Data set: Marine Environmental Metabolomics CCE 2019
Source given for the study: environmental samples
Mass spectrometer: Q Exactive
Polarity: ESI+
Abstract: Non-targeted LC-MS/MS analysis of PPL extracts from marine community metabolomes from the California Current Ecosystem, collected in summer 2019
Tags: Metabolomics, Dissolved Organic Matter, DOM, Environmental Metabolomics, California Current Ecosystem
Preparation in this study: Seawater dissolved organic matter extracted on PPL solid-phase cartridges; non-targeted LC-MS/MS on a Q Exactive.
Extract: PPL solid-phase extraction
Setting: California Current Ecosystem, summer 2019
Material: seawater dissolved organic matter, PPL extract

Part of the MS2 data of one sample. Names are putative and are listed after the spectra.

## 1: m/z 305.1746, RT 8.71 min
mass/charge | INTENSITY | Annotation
93.070 | 12 | C7H9+
95.086 | 15 | C7H11+
105.070 | 12 | C8H9+
107.086 | 19 | C8H11+
109.065 | 15 | C7H9O+
109.102 | 14 | C8H13+
119.086 | 13 | C9H11+
121.101 | 16 | C9H13+
133.101 | 15 | C10H13+
145.102 | 12 | C11H13+
149.096 | 17 | C10H13O+
157.101 | 23 | C12H13+
159.117 | 25 | C12H15+
161.097 | 16 | C11H13O+
171.117 | 19 | C13H15+
173.097 | 13 | C12H13O+
175.112 | 13 | C12H15O+
185.096 | 14 | C13H13O+
185.133 | 18 | C14H17+
187.112 | 14 | C13H15O+
199.112 | 17 | C14H15O+
199.149 | 19 | C15H19+
201.127 | 13 | C14H17O+
203.107 | 14 | C13H15O2+
213.127 | 12 | C15H17O+ loss of C3H8O3
217.122 | 17 | 
227.107 | 13 | C15H15O2+ loss of C3H10O2
227.142 | 14 | 
241.159 | 22 | C17H21O+ loss of CH2O2 + H2O
245.117 | 16 | 
245.153 | 22 | C16H21O2+ loss of C2H4O2
259.169 | 36 | C17H23O2+ loss of CH2O2
269.154 | 24 | C18H21O2+ loss of 2 H2O
287.165 | 52 | C18H23O3+ loss of H2O
287.201 | 12 | 
305.175 | 100 | C18H25O4+ precursor
## 2: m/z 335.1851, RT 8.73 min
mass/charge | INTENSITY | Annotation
93.070 | 24 | C7H9+
95.086 | 30 | C7H11+
107.086 | 27 | C8H11+
119.086 | 35 | C9H11+
121.102 | 21 | C9H13+
123.081 | 19 | C8H11O+
131.086 | 25 | C10H11+
133.102 | 22 | C10H13+
135.081 | 21 | C9H11O+
145.101 | 25 | C11H13+
149.097 | 18 | C10H13O+
157.102 | 18 | C12H13+
159.117 | 29 | C12H15+
161.097 | 21 | C11H13O+
171.116 | 27 | C13H15+
173.097 | 28 | C12H13O+
175.112 | 22 | C12H15O+
183.118 | 20 | C14H15+
185.133 | 21 | C14H17+
187.112 | 18 | C13H15O+
215.144 | 28 | C15H19O+
229.123 | 20 | C15H17O2+
229.160 | 21 | C16H21O+
243.138 | 25 | C16H19O2+ loss of C3H8O3
243.175 | 19 | C17H23O+ loss of C2H4O4
257.118 | 22 | C16H17O3+ loss of C3H10O2
257.155 | 27 | C17H21O2+ loss of C2H6O3
271.170 | 37 | C18H23O2+ loss of CH2O2 + H2O
275.165 | 23 | C17H23O3+ loss of C2H4O2
289.180 | 45 | C18H25O3+ loss of CH2O2
299.165 | 22 | C19H23O3+ loss of 2 H2O
299.201 | 38 | 
303.158 | 26 | 
317.175 | 67 | C19H25O4+ loss of H2O
317.212 | 29 | 
335.185 | 100 | C19H27O5+ precursor
## 3: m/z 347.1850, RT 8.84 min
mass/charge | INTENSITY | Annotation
81.071 | 16 | C6H9+
93.070 | 12 | C7H9+
95.086 | 14 | C7H11+
107.086 | 19 | C8H11+
109.102 | 15 | C8H13+
119.086 | 16 | C9H11+
121.101 | 16 | C9H13+
123.117 | 12 | C9H15+
133.101 | 13 | C10H13+
135.080 | 13 | C9H11O+
145.101 | 15 | C11H13+
157.101 | 20 | C12H13+
159.117 | 15 | C12H15+
171.117 | 13 | C13H15+
173.097 | 12 | C12H13O+
177.091 | 11 | C11H13O2+
183.117 | 16 | C14H15+
185.133 | 11 | C14H17+
195.117 | 13 | C15H15+
213.128 | 18 | C15H17O+
223.148 | 15 | C17H19+
227.106 | 12 | C15H15O2+
239.179 | 15 | C18H23+
241.159 | 19 | C17H21O+
255.174 | 16 | 
269.154 | 19 | C18H21O2+ loss of C2H6O3
273.185 | 30 | C18H25O2+ loss of C2H2O3
283.169 | 47 | C19H23O2+ loss of CH2O2 + H2O
285.184 | 14 | 
287.164 | 20 | C18H23O3+ loss of C2H4O2
301.180 | 54 | 
311.164 | 22 | C20H23O3+ loss of 2 H2O
329.139 | 13 | 
329.175 | 65 | C20H25O4+ loss of H2O
329.212 | 12 | 
347.185 | 100 | C20H27O5+ precursor
## 4: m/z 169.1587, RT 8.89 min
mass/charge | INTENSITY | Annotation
81.071 | 19 | C6H9+ loss of C5H12O
83.086 | 3 | C6H11+ loss of C5H10O
85.065 | 10 | C5H9O+ loss of C6H12
85.102 | 60 | C6H13+ loss of C5H8O
86.956 | 7 | 
86.964 | 4 | 
95.050 | 3 | 
95.086 | 29 | C7H11+ loss of C4H10O
96.081 | 5 | 
98.097 | 4 | 
100.113 | 2 | 
104.967 | 3 | 
109.065 | 10 | 
109.102 | 12 | C8H13+ loss of C3H8O
111.081 | 3 | C7H11O+ loss of C4H10
113.096 | 48 | C7H13O+ loss of C4H8
123.081 | 6 | 
123.117 | 6 | C9H15+ loss of C2H6O
124.112 | 56 | 
125.108 | 53 | 
126.128 | 17 | 
139.123 | 4 | 
140.131 | 15 | 
167.154 | 4 | 
169.158 | 100 | C11H21O+ precursor
## 5: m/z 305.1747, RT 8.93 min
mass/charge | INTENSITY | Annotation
95.086 | 18 | C7H11+
105.071 | 15 | C8H9+
107.086 | 23 | C8H11+
109.102 | 14 | C8H13+
119.085 | 22 | C9H11+
121.102 | 15 | C9H13+
133.101 | 17 | C10H13+
135.081 | 16 | C9H11O+
145.101 | 18 | C11H13+
157.101 | 22 | C12H13+
159.117 | 27 | C12H15+
161.096 | 17 | C11H13O+
171.117 | 22 | C13H15+
173.133 | 27 | C13H17+
175.112 | 15 | C12H15O+
185.097 | 17 | C13H13O+
185.133 | 16 | C14H17+
189.091 | 15 | C12H13O2+
199.112 | 20 | C14H15O+
199.148 | 18 | C15H19+
201.128 | 15 | C14H17O+
203.107 | 19 | C13H15O2+
213.127 | 17 | C15H17O+ loss of C3H8O3
213.165 | 14 | C16H21+ loss of C2H4O4
227.107 | 15 | C15H15O2+ loss of C3H10O2
227.143 | 26 | C16H19O+ loss of C2H6O3
231.102 | 14 | C14H15O3+ loss of C4H10O
231.138 | 19 | C15H19O2+ loss of C3H6O2
241.159 | 27 | C17H21O+ loss of CH2O2 + H2O
245.117 | 19 | C15H17O3+ loss of C3H8O
245.154 | 31 | C16H21O2+ loss of C2H4O2
259.170 | 43 | C17H23O2+ loss of CH2O2
269.154 | 26 | C18H21O2+ loss of 2 H2O
273.076 | 35 | 
287.165 | 71 | C18H23O3+ loss of H2O
305.175 | 100 | C18H25O4+ precursor
## 6: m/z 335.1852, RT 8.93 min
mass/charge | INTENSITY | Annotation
81.071 | 27 | C6H9+
93.070 | 21 | C7H9+
107.086 | 24 | C8H11+
109.101 | 23 | C8H13+
119.086 | 29 | C9H11+
121.102 | 25 | C9H13+
123.081 | 23 | C8H11O+
145.102 | 29 | C11H13+
147.118 | 27 | C11H15+
157.101 | 24 | C12H13+
159.117 | 29 | C12H15+
161.096 | 26 | C11H13O+
171.117 | 38 | C13H15+
173.096 | 27 | C12H13O+
175.112 | 21 | C12H15O+
183.117 | 22 | C14H15+
185.133 | 25 | C14H17+
187.112 | 28 | C13H15O+
187.148 | 23 | C14H19+
211.148 | 22 | C16H19+
215.142 | 29 | 
229.123 | 23 | C15H17O2+
243.138 | 22 | C16H19O2+ loss of C3H8O3
243.174 | 22 | C17H23O+ loss of C2H4O4
257.153 | 28 | 
271.169 | 41 | C18H23O2+ loss of CH2O2 + H2O
275.165 | 27 | C17H23O3+ loss of C2H4O2
289.180 | 49 | C18H25O3+ loss of CH2O2
289.216 | 31 | 
299.164 | 36 | C19H23O3+ loss of 2 H2O
299.200 | 21 | 
317.138 | 26 | 
317.175 | 60 | C19H25O4+ loss of H2O
317.212 | 30 | 
318.178 | 24 | 
335.184 | 100 | C19H27O5+ precursor
## 7: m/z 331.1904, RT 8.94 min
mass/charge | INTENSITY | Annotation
95.086 | 10 | C7H11+
105.071 | 9 | C8H9+
107.086 | 9 | C8H11+
109.102 | 40 | C8H13+
111.117 | 33 | C8H15+
119.086 | 9 | C9H11+
133.101 | 9 | C10H13+
143.086 | 7 | C11H11+
145.101 | 10 | C11H13+
157.101 | 14 | C12H13+
159.081 | 38 | C11H11O+
159.117 | 9 | C12H15+
169.101 | 13 | C13H13+
171.080 | 9 | C12H11O+
171.117 | 12 | C13H15+
173.096 | 11 | C12H13O+
183.117 | 11 | C14H15+
185.096 | 21 | C13H13O+
185.133 | 8 | C14H17+
197.132 | 9 | 
199.112 | 8 | C14H15O+
203.070 | 21 | C12H11O3+
211.112 | 11 | C15H15O+
211.148 | 8 | C16H19+
225.127 | 7 | C16H17O+
225.164 | 17 | C17H21+
229.123 | 11 | C15H17O2+
267.175 | 17 | C19H23O+ loss of CH2O2 + H2O
269.189 | 24 | 
271.133 | 7 | C17H19O3+ loss of C3H8O
271.169 | 11 | 
285.150 | 8 | C18H21O3+ loss of C2H6O
285.185 | 22 | C19H25O2+ loss of CH2O2
295.168 | 13 | 
313.179 | 39 | 
331.191 | 100 | C20H27O4+ precursor
## 8: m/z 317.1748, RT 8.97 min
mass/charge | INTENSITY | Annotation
81.071 | 16 | C6H9+
93.070 | 14 | C7H9+
95.086 | 16 | C7H11+
105.070 | 12 | C8H9+
107.086 | 20 | C8H11+
109.102 | 11 | C8H13+
119.086 | 12 | C9H11+
121.101 | 13 | C9H13+
133.101 | 12 | C10H13+
135.081 | 11 | C9H11O+
143.086 | 13 | C11H11+
145.101 | 19 | C11H13+
147.118 | 12 | C11H15+
157.102 | 17 | C12H13+
159.117 | 16 | C12H15+
161.096 | 11 | C11H13O+
169.102 | 14 | C13H13+
171.117 | 18 | C13H15+
183.117 | 17 | C14H15+
187.112 | 14 | C13H15O+
197.096 | 11 | C14H13O+
197.133 | 14 | C15H17+
211.149 | 13 | C16H19+
213.128 | 14 | C15H17O+
225.165 | 15 | C17H21+ loss of C2H4O4
229.123 | 14 | C15H17O2+ loss of C4H8O2
239.143 | 12 | C17H19O+ loss of C2H6O3
243.138 | 14 | C16H19O2+ loss of C3H6O2
253.159 | 20 | C18H21O+ loss of CH2O2 + H2O
257.153 | 18 | 
271.170 | 44 | C18H23O2+ loss of CH2O2
281.154 | 11 | C19H21O2+ loss of 2 H2O
299.129 | 11 | 
299.165 | 39 | C19H23O3+ loss of H2O
299.201 | 19 | 
317.175 | 100 | C19H25O4+ precursor
## 9: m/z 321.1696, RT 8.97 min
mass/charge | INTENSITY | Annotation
81.070 | 25 | C6H9+
93.070 | 25 | C7H9+
95.086 | 50 | C7H11+
97.102 | 27 | C7H13+
107.086 | 25 | C8H11+
109.102 | 27 | C8H13+
119.086 | 31 | C9H11+
121.101 | 30 | C9H13+
133.101 | 32 | C10H13+
135.081 | 30 | C9H11O+
137.096 | 29 | C9H13O+
145.102 | 23 | C11H13+
149.096 | 23 | C10H13O+
157.102 | 31 | C12H13+
159.117 | 44 | C12H15+
161.097 | 29 | C11H13O+
171.117 | 22 | C13H15+
173.096 | 26 | C12H13O+
173.132 | 33 | C13H17+
175.112 | 27 | C12H15O+
187.112 | 32 | C13H15O+
187.148 | 25 | C14H19+
201.128 | 45 | C14H17O+
215.107 | 28 | C14H15O2+
215.143 | 31 | C15H19O+
219.138 | 29 | C14H19O2+
229.122 | 24 | C15H17O2+ loss of C3H8O3
229.159 | 25 | C16H21O+ loss of C2H4O4
243.138 | 32 | C16H19O2+ loss of C2H6O3
257.153 | 45 | C17H21O2+ loss of CH2O2 + H2O
261.148 | 36 | 
275.164 | 43 | C17H23O3+ loss of CH2O2
285.148 | 34 | 
303.159 | 57 | C18H23O4+ loss of H2O
303.196 | 48 | 
321.170 | 100 | C18H25O5+ precursor
## 10: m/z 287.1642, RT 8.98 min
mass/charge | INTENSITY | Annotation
81.070 | 22 | C6H9+
93.071 | 14 | C7H9+
95.086 | 34 | C7H11+
105.070 | 11 | C8H9+
109.065 | 11 | C7H9O+
109.102 | 19 | C8H13+
119.086 | 16 | C9H11+
135.117 | 11 | C10H15+
145.101 | 20 | C11H13+
157.101 | 23 | C12H13+
159.117 | 13 | C12H15+
161.097 | 11 | C11H13O+
171.081 | 24 | C12H11O+
171.117 | 17 | C13H15+
173.096 | 33 | C12H13O+
173.133 | 17 | C13H17+
175.111 | 11 | C12H15O+
183.117 | 16 | C14H15+
185.097 | 16 | C13H13O+
185.133 | 29 | C14H17+
187.112 | 14 | C13H15O+
189.091 | 11 | C12H13O2+ loss of C6H10O
199.112 | 17 | C14H15O+ loss of C4H8O2
199.148 | 17 | C15H19+ loss of C3H4O3
201.128 | 20 | C14H17O+ loss of C4H6O2
213.091 | 17 | C14H13O2+ loss of C4H10O
213.128 | 11 | C15H17O+ loss of C3H6O2
223.149 | 25 | C17H19+ loss of CH2O2 + H2O
227.106 | 48 | C15H15O2+ loss of C3H8O
227.142 | 26 | 
241.159 | 33 | C17H21O+ loss of CH2O2
245.154 | 12 | C16H21O2+ loss of C2H2O
259.170 | 11 | C17H23O2+ loss of CO
269.119 | 13 | 
269.154 | 47 | C18H21O2+ loss of H2O
287.165 | 100 | C18H23O3+ precursor
## 11: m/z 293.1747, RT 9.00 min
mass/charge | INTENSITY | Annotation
81.071 | 18 | C6H9+
93.071 | 20 | C7H9+
95.086 | 22 | C7H11+
105.070 | 20 | C8H9+
107.086 | 30 | C8H11+
109.102 | 49 | C8H13+
119.086 | 31 | C9H11+
121.102 | 22 | C9H13+
123.081 | 21 | C8H11O+
133.101 | 29 | C10H13+
145.101 | 33 | C11H13+
147.117 | 21 | C11H15+
149.096 | 35 | C10H13O+
159.117 | 39 | C12H15+
161.133 | 19 | C12H17+
163.076 | 19 | 
171.117 | 22 | C13H15+
173.096 | 24 | C12H13O+
173.133 | 24 | 
175.112 | 21 | C12H15O+
187.112 | 32 | C13H15O+
187.148 | 32 | C14H19+
189.128 | 22 | C13H17O+
191.107 | 22 | C12H15O2+
201.128 | 20 | C14H17O+ loss of C3H8O3
201.164 | 35 | 
205.123 | 18 | C13H17O2+ loss of C4H8O2
215.107 | 22 | C14H15O2+ loss of C3H10O2
215.144 | 24 | C15H19O+ loss of C2H6O3
229.159 | 63 | C16H21O+ loss of CH2O2 + H2O
233.116 | 26 | 
233.153 | 38 | 
247.169 | 73 | C16H23O2+ loss of CH2O2
257.154 | 37 | C17H21O2+ loss of 2 H2O
275.164 | 100 | 
293.175 | 78 | C17H25O4+ precursor
## 12: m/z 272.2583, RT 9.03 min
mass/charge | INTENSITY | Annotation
86.061 | 5 | C4H8NO+
100.076 | 14 | C5H10NO+
181.087 | 4 | 
195.138 | 8 | 
213.185 | 56 | C13H25O2+ loss of C3H9N
237.186 | 4 | 
254.248 | 100 | C16H32NO+ loss of H2O
272.259 | 48 | C16H34NO2+ precursor
## 13: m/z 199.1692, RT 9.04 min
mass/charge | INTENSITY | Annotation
79.055 | 18 | C6H7+
81.071 | 96 | C6H9+
83.050 | 10 | C5H7O+
83.086 | 74 | C6H11+
85.065 | 100 | C5H9O+
93.070 | 60 | C7H9+
95.086 | 51 | C7H11+
97.008 | 14 | 
97.065 | 27 | C6H9O+
97.102 | 18 | C7H13+
99.081 | 17 | C6H11O+
103.076 | 9 | C5H11O2+ loss of C7H12
106.992 | 39 | 
107.086 | 74 | C8H11+ loss of C4H12O2
109.102 | 54 | C8H13+ loss of C4H10O2
111.045 | 7 | 
111.081 | 27 | C7H11O+ loss of C5H12O
121.101 | 42 | C9H13+ loss of C3H10O2
123.117 | 23 | C9H15+ loss of C3H8O2
125.003 | 49 | 
125.097 | 10 | C8H13O+ loss of C4H10O
135.081 | 7 | 
135.117 | 11 | C10H15+ loss of C2H8O2
137.133 | 19 | C10H17+ loss of C2H6O2
139.076 | 9 | 
143.086 | 14 | 
149.133 | 96 | C11H17+ loss of CH6O2
158.003 | 30 | 
158.155 | 11 | 
163.148 | 29 | C12H19+ loss of 2 H2O
167.143 | 41 | C11H19O+ loss of CH4O
170.178 | 7 | 
171.117 | 11 | 
176.014 | 8 | 
181.159 | 33 | C12H21O+ loss of H2O
199.170 | 26 | C12H23O2+ precursor
## 14: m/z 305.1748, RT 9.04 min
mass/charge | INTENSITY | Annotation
81.071 | 16 | C6H9+
105.070 | 18 | C8H9+
107.086 | 27 | C8H11+
109.065 | 25 | C7H9O+
119.086 | 28 | C9H11+
121.102 | 17 | C9H13+
133.101 | 19 | C10H13+
143.086 | 16 | C11H11+
145.101 | 24 | C11H13+
147.081 | 16 | C10H11O+
147.117 | 14 | C11H15+
151.076 | 19 | C9H11O2+
153.092 | 15 | C9H13O2+
157.101 | 31 | C12H13+
159.117 | 32 | C12H15+
161.096 | 20 | C11H13O+
171.117 | 23 | C13H15+
173.096 | 24 | C12H13O+
173.133 | 17 | C13H17+
175.112 | 19 | C12H15O+
179.070 | 35 | C10H11O3+
185.132 | 25 | C14H17+
187.112 | 16 | C13H15O+
189.128 | 18 | C13H17O+
199.149 | 17 | C15H19+
203.107 | 20 | C13H15O2+
227.142 | 20 | 
231.103 | 20 | C14H15O3+ loss of C4H10O
231.137 | 19 | 
241.159 | 24 | C17H21O+ loss of CH2O2 + H2O
245.117 | 23 | C15H17O3+ loss of C3H8O
245.154 | 29 | C16H21O2+ loss of C2H4O2
259.169 | 69 | C17H23O2+ loss of CH2O2
269.154 | 27 | C18H21O2+ loss of 2 H2O
287.165 | 70 | C18H23O3+ loss of H2O
305.174 | 100 | C18H25O4+ precursor
## 15: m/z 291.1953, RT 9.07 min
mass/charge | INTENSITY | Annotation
95.086 | 5 | C7H11+
107.086 | 6 | C8H11+
119.086 | 6 | C9H11+
133.101 | 9 | C10H13+
149.096 | 4 | C10H13O+
157.101 | 4 | C12H13+
161.133 | 5 | C12H17+
171.117 | 9 | C13H15+
175.112 | 15 | C12H15O+
189.128 | 4 | C13H17O+
203.143 | 11 | C14H19O+ loss of C4H8O2
211.148 | 8 | C16H19+ loss of C2H8O3
213.164 | 13 | C16H21+ loss of C2H6O3
215.143 | 6 | C15H19O+ loss of C3H8O2
227.179 | 4 | 
229.159 | 17 | C16H21O+ loss of C2H6O2
231.140 | 6 | C15H19O2+ loss of C3H8O
231.174 | 34 | C16H23O+ loss of C2H4O2
255.174 | 16 | C18H23O+ loss of 2 H2O
273.185 | 100 | C18H25O2+ loss of H2O
291.195 | 38 | C18H27O3+ precursor
## 16: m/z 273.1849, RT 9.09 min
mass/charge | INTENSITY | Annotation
81.071 | 10 | C6H9+
93.070 | 7 | C7H9+
95.086 | 12 | C7H11+
104.071 | 17 | 
107.086 | 12 | C8H11+
111.044 | 7 | C6H7O2+
119.086 | 10 | C9H11+
121.101 | 8 | C9H13+
131.085 | 9 | C10H11+
133.101 | 18 | C10H13+
145.101 | 11 | C11H13+
147.117 | 9 | C11H15+
149.096 | 9 | C10H13O+
157.101 | 12 | C12H13+
159.117 | 8 | C12H15+
163.112 | 10 | C11H15O+
171.117 | 20 | C13H15+
173.133 | 7 | C13H17+
175.112 | 15 | C12H15O+ loss of C6H10O
185.133 | 9 | C14H17+ loss of C4H8O2
191.107 | 10 | C12H15O2+ loss of C6H10
199.111 | 12 | 
199.148 | 7 | C15H19+ loss of C3H6O2
203.143 | 11 | C14H19O+ loss of C4H6O
211.148 | 10 | C16H19+ loss of C2H6O2
213.128 | 8 | C15H17O+ loss of C3H8O
213.164 | 15 | C16H21+ loss of C2H4O2
215.143 | 8 | C15H19O+ loss of C3H6O
227.144 | 7 | C16H19O+ loss of C2H6O
227.179 | 7 | C17H23+ loss of CH2O2
229.159 | 20 | C16H21O+ loss of C2H4O
231.138 | 7 | C15H19O2+ loss of C3H6
231.174 | 31 | C16H23O+ loss of C2H2O
255.138 | 9 | 
255.174 | 19 | 
273.185 | 100 | C18H25O2+ precursor
## 17: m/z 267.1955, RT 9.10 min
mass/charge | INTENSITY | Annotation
79.055 | 11 | C6H7+
81.071 | 33 | C6H9+
83.050 | 11 | C5H7O+
83.086 | 11 | C6H11+
91.055 | 15 | C7H7+
93.070 | 36 | C7H9+
95.050 | 48 | C6H7O+
95.086 | 34 | C7H11+
97.065 | 21 | C6H9O+
101.060 | 17 | C5H9O2+
105.070 | 20 | C8H9+
107.086 | 31 | C8H11+
109.065 | 17 | C7H9O+
109.102 | 21 | C8H13+
119.086 | 24 | C9H11+
121.102 | 25 | C9H13+
123.081 | 26 | C8H11O+
123.117 | 15 | C9H15+
131.086 | 16 | C10H11+
133.102 | 27 | C10H13+
137.097 | 11 | C9H13O+
145.101 | 16 | C11H13+
147.117 | 27 | C11H15+
161.097 | 21 | 
161.133 | 15 | C12H17+
165.091 | 15 | C10H13O2+
175.075 | 11 | 
175.112 | 19 | 
179.107 | 12 | C11H15O2+ loss of C5H12O
203.107 | 10 | 
207.137 | 28 | 
207.174 | 26 | C14H23O+ loss of C2H4O2
235.133 | 18 | 
249.149 | 18 | 
249.185 | 100 | C16H25O2+ loss of H2O
267.196 | 64 | C16H27O3+ precursor
## 18: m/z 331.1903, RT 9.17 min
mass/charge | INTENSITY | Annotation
79.055 | 11 | C6H7+
81.070 | 15 | C6H9+
83.050 | 13 | C5H7O+
93.070 | 12 | C7H9+
95.086 | 27 | C7H11+
101.060 | 20 | C5H9O2+
105.070 | 13 | C8H9+
107.086 | 18 | C8H11+
109.065 | 11 | C7H9O+
109.101 | 16 | C8H13+
111.045 | 28 | C6H7O2+
113.097 | 15 | C7H13O+
119.086 | 15 | C9H11+
121.101 | 19 | C9H13+
129.055 | 20 | C6H9O3+
133.101 | 17 | C10H13+
145.050 | 25 | C6H9O4+
145.101 | 14 | C11H13+
147.065 | 15 | C6H11O4+
149.133 | 17 | C11H17+
157.101 | 17 | C12H13+
159.117 | 12 | C12H15+
169.102 | 11 | C13H13+
171.117 | 14 | C13H15+
197.133 | 13 | C15H17+
211.112 | 15 | C15H15O+
215.106 | 13 | C14H15O2+
225.128 | 15 | C16H17O+
267.174 | 16 | 
271.169 | 18 | C18H23O2+ loss of C2H4O2
277.217 | 11 | 
285.149 | 11 | C18H21O3+ loss of C2H6O
285.185 | 54 | C19H25O2+ loss of CH2O2
295.225 | 15 | 
313.180 | 40 | 
331.190 | 100 | C20H27O4+ precursor

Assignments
1 (305.1746): The ion is C18H25O4+.
2 (335.1851): The ion is C19H27O5+.
3 (347.1850): The ion is C20H27O5+.
Ranked candidates: 0.06 CC12CCC3(O)C(=CC4OC(=O)C5(C)CCCC3(C)C45)C1OC(=O)C2 as [M+H]+; 0.05 Penioxalicin, C=C1CC2OC(=O)C(C)C2C(C)(CC(=O)O)C1CCC(C)=C(C)C(=O)O as [M+H-H2O]+; 0.05 guidongnin B, CC1C(=O)C23CC1CCC2C1(CCCC2(C)COC(=O)C21)COC3=O as [M+H]+; 0.84 something else
4 (169.1587): Likely formula C11H20O ([M+H]+, ion C11H21O+).
5 (305.1747): The ion is C18H25O4+.
6 (335.1852): The ion is C19H27O5+.
7 (331.1904): The ion is C20H27O4+.
8 (317.1748): The ion is C19H25O4+.
9 (321.1696): The ion is C18H25O5+.
10 (287.1642): The ion is C18H23O3+.
11 (293.1747): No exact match. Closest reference: parthenolide, C=C1C(=O)OC2C1CCC(C)=CCCC1(C)OC21 ([M+H]+ 249.1485), shifted by +44.0262 (+C2H4O). Likely C17H24O4, observed as [M+H]+. Treat the relationship as a lead only.
12 (272.2583): The ion is C16H34NO2+.
13 (199.1692): The ion is C12H23O2+.
14 (305.1748): The ion is C18H25O4+.
15 (291.1953): Likely formula C18H26O3 ([M+H]+, ion C18H27O3+).
16 (273.1849): The ion is C18H25O2+.
17 (267.1955): Likely formula C16H26O3 ([M+H]+, ion C16H27O3+).
Ranked candidates for C16H26O3 [M+H]+: 0.23 9-(5-propylfuran-2-yl)nonanoic acid, CCCc1ccc(CCCCCCCCC(=O)O)o1; 0.13 5-Butyl-2-furanoctanoic acid, CCCCc1ccc(CCCCCCCC(=O)O)o1; 0.64 something else
18 (331.1903): The ion is C20H27O4+.
